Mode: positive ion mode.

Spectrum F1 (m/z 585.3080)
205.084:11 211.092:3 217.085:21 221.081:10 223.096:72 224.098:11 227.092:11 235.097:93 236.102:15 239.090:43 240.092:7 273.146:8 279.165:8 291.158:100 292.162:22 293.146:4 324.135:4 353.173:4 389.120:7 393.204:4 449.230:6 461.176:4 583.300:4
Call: Unknown. Retention 561 s.

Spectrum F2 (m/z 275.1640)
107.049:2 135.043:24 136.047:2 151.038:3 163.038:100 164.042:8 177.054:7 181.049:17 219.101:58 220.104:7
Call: Likely formula C17H22O3 ([M+H]+, ion C17H23O3+). Estimated probability 0.93. Retention 535 s.
Assigned peaks: 219.101 C13H15O3+; 177.054 C10H9O3+; 163.038 C9H7O3+; 135.043 C8H7O2+
Candidates for C17H22O3 [M+H]+, with the chance of each: Nervogenic acid, CC(C)=CCc1cc(C(=O)O)cc(CC=C(C)C)c1O (0.24); 3,4-dihydroxy-2,5-bis(3-methylbut-2-enyl)benzaldehyde, CC(C)=CCc1cc(C=O)c(CC=C(C)C)c(O)c1O (0.05); 2,4-dihydroxy-3,5-bis(3-methylbut-2-enyl)benzaldehyde, CC(C)=CCc1cc(C=O)c(O)c(CC=C(C)C)c1O (in silico) (0.04); other (0.67)

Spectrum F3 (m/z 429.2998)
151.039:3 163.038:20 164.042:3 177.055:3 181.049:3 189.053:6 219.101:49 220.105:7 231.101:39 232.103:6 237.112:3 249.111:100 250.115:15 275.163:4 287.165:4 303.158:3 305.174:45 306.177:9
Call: Likely formula C27H40O4 ([M+H]+, ion C27H41O4+). Estimated probability 0.96. Retention 554 s.
Assigned peaks: 305.174 C18H25O4+; 275.163 C17H23O3+; 249.111 C14H17O4+; 231.101 C14H15O3+; 219.101 C13H15O3+; 189.053 C11H9O3+; 163.038 C9H7O3+

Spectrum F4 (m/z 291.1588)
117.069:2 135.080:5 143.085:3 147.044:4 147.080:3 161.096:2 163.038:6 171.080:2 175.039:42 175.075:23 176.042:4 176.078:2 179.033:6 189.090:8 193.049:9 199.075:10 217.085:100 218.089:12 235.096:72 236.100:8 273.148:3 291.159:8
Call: Likely formula C17H22O4 ([M+H]+, ion C17H23O4+). Estimated probability 0.94. Retention 535 s.
Assigned peaks: 291.159 C17H23O4+ (precursor); 235.096 C13H15O4+; 217.085 C13H13O3+; 193.049 C10H9O4+; 189.090 C12H13O2+; 179.033 C9H7O4+; 175.075 C11H11O2+; 175.039 C10H7O3+; 163.038 C9H7O3+; 147.044 C9H7O2+; 135.080 C9H11O+

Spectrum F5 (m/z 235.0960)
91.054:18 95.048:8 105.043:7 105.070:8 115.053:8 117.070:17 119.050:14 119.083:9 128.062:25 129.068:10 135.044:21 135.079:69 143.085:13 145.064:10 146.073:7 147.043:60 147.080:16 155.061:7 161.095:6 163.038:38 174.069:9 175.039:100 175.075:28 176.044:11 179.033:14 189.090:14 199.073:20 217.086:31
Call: Ion formula C13H15O4+; adduct and structure open. Estimated probability 1.00. Possibly an in-source product of F4. Retention 537 s.
Assigned peaks: 217.086 C13H13O3+; 199.073 C13H11O2+; 189.090 C12H13O2+; 179.033 C9H7O4+; 175.075 C11H11O2+; 175.039 C10H7O3+; 163.038 C9H7O3+; 161.095 C11H13O+; 147.080 C10H11O+; 147.043 C9H7O2+; 145.064 C10H9O+; 143.085 C11H11+; 135.079 C9H11O+; 135.044 C8H7O2+; 129.068 C10H9+; 117.070 C9H9+; 115.053 C9H7+; 105.070 C8H9+; 95.048 C6H7O+; 91.054 C7H7+

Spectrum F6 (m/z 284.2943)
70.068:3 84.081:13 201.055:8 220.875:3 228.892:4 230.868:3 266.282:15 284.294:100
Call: Likely formula C18H37NO ([M+H]+, ion C18H38NO+). Estimated probability 0.93. Retention 587 s.
Assigned peaks: 284.294 C18H38NO+ (precursor); 266.282 C18H36N+; 84.081 C5H10N+

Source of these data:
Source given for the study: food metagenome
MS platform: maXis
This injection: food category: food_source_plant; method: C18 reverse phase UHPLC, ESI positive, Bruker maXis impact HD; material: Grain_mixtures_zoo_foods_other_plant; extract: ethanol-water (19:1); setting: solid material, frozen
Study: GFOP - Food - Beverage - Data set 1
Keywords: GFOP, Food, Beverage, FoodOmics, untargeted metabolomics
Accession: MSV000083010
